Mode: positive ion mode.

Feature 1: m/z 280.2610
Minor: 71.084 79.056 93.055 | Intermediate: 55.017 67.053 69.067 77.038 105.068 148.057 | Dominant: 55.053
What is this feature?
Ion formula C18H34NO+; adduct and structure open. Retention 2.9 min.
Fragment ions: 55.017 C3H3O+; 55.053 C4H7+; 67.053 C5H7+; 77.038 C6H5+; 105.068 C8H9+

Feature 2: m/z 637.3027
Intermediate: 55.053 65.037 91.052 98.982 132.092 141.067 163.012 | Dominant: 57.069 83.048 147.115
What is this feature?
Best formula C23H46N6O13 as [M+Na]+; not identified further. Retention 2.9 min.
Fragment ions: 55.053 C4H7+; 57.069 C4H9+

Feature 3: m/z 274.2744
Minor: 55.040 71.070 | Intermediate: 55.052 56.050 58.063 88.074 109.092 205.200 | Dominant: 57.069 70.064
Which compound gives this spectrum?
Ion formula C16H36NO2+; adduct and structure open. Retention 2.0 min.
Fragment ions: 55.052 C4H7+; 56.050 C3H6N+; 57.069 C4H9+; 58.063 C3H8N+; 70.064 C4H8N+; 88.074 C4H10NO+
Structure candidates, most likely first: Lauryldiethanolamine, CCCCCCCCCCCCN(CCO)CCO as [M+H]+, p=32%; 2-[2-ethyldecyl(2-hydroxyethyl)amino]ethanol, CCCCCCCCC(CC)CN(CCO)CCO as [M+H]+, p=5%; Palmitic acid, CCCCCCCCCCCCCCCC(=O)O as [M+NH4]+, p=4%; not listed, p=59%

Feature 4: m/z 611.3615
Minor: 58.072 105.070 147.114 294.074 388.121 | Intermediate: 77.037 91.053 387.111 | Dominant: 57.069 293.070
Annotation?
Ion C40H52O3P+, likely [M+H]+ of C40H51O3P; structure open. Retention 3.3 min.
Fragment ions: 57.069 C4H9+; 77.037 C6H5+; 91.053 C7H7+; 105.070 C8H9+; 387.111 C24H20O3P+
Structure candidates for C40H51O3P [M+H]+, most likely first: CC(C)(C)c1ccc(OP(=O)(Oc2ccc(C(C)(C)C)cc2C(C)(C)C)c2ccc(-c3ccccc3)cc2)c(C(C)(C)C)c1, p=7%; CC(C)(C)c1ccc(OP(Oc2ccccc2-c2ccccc2)Oc2ccc(C(C)(C)C)cc2C(C)(C)C)c(C(C)(C)C)c1 (in silico), p=5%; CC(C)(C)c1ccc(OP(Oc2ccc(-c3ccccc3)cc2)Oc2ccc(C(C)(C)C)cc2C(C)(C)C)c(C(C)(C)C)c1 (in silico), p=3%; not listed, p=85%

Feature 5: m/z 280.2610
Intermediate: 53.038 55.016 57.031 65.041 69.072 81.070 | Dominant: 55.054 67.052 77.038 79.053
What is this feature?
Ion C18H34NO+, likely [M+H]+ of C18H33NO; structure open. Retention 2.5 min.
Fragment ions: 53.038 C4H5+; 55.016 C3H3O+; 55.054 C4H7+; 77.038 C6H5+; 79.053 C6H7+; 81.070 C6H9+

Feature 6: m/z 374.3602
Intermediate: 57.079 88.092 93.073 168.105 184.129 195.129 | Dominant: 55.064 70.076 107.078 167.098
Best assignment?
No annotation. Retention 2.6 min.

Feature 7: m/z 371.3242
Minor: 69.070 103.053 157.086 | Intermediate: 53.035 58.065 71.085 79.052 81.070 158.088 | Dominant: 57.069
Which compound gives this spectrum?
Ion formula C21H43N2O3+; adduct and structure open. Retention 2.4 min.
Fragment ions: 57.069 C4H9+; 58.065 C3H8N+; 69.070 C5H9+; 71.085 C5H11+; 81.070 C6H9+; 103.053 C8H7+; 157.086 C8H13O3+

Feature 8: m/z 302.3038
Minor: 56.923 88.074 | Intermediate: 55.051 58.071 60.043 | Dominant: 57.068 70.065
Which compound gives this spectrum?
Ion formula C18H40NO2+; adduct and structure open. Class: Fatty Acyls. Retention 2.2 min.
Fragment ions: 57.068 C4H9+; 60.043 C2H6NO+; 70.065 C4H8N+; 88.074 C4H10NO+
Structure candidates for C18H36O2 [M+NH4]+, most likely first: ethyl hexadecanoate, CCCCCCCCCCCCCCCC(=O)OCC, p=14%; Hexyl laurate, CCCCCCCCCCCC(=O)OCCCCCC, p=14%; 6-methylheptyl decanoate, CCCCCCCCCC(=O)OCCCCCC(C)C, p=12%; 7-methyloctyl nonanoate, CCCCCCCCC(=O)OCCCCCCC(C)C (in silico), p=3%; 8-methylnonyl octanoate, CCCCCCCC(=O)OCCCCCCCC(C)C (in silico), p=3%; not listed, p=54%

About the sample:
Species: Antarctic bacteria
Instrument: Agilent QTOF
Sample metadata: medium: ES
Title: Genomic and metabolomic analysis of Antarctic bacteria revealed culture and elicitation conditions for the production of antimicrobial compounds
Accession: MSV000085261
